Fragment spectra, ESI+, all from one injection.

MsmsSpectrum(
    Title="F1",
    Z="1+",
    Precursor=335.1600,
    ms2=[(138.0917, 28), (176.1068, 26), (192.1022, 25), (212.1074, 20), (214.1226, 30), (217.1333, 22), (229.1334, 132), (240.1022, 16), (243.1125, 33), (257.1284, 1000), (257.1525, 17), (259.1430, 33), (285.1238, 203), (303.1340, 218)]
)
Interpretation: C17H23N2O5+; most likely C17H22N2O5 as [M+H]+. No structure assigned. Observed at 410 s.

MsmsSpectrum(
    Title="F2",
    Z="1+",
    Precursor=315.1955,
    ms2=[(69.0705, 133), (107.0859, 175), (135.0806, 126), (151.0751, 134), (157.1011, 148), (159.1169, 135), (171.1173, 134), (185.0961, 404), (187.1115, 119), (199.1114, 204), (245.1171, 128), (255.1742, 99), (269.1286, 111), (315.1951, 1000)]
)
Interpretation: Peaks explained: 199.1114 C14H15O+, 185.0961 C13H13O+, 107.0859 C8H11+. Ion formula C20H27O3+; adduct and structure open. Observed at 411 s.

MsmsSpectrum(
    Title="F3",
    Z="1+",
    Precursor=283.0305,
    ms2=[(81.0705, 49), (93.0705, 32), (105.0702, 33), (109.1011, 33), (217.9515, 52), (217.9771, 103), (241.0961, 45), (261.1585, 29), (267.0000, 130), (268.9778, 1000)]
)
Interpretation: Unknown. Observed at 412 s.

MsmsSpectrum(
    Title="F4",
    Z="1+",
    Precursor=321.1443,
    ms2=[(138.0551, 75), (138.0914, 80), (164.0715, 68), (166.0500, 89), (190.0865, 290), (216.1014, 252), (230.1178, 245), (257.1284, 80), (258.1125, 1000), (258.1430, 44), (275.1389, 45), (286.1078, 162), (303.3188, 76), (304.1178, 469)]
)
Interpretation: Ion formula C16H21N2O5+; adduct and structure open. Observed at 413 s.

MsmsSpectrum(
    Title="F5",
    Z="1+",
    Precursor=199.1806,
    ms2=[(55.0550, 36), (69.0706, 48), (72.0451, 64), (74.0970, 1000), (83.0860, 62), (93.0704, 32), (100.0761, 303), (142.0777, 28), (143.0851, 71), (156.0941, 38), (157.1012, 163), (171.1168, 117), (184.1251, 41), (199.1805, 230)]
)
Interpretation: C11H23N2O+; most likely C11H22N2O as [M+H]+. No structure assigned. Class: Organic carbonic acids and derivatives. Observed at 414 s.
Ranked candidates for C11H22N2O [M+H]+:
3-cyclohexyl-1,1-diethylurea, CCN(CC)C(=O)NC1CCCCC1: 27%
other: 73%

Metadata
Source: Synechococcus elongatus PCC 7942
Instrument: Q Exactive HF
Setting: shaking flask culture
Extract: solid phase extraction
Material: culture supernatant
Dataset: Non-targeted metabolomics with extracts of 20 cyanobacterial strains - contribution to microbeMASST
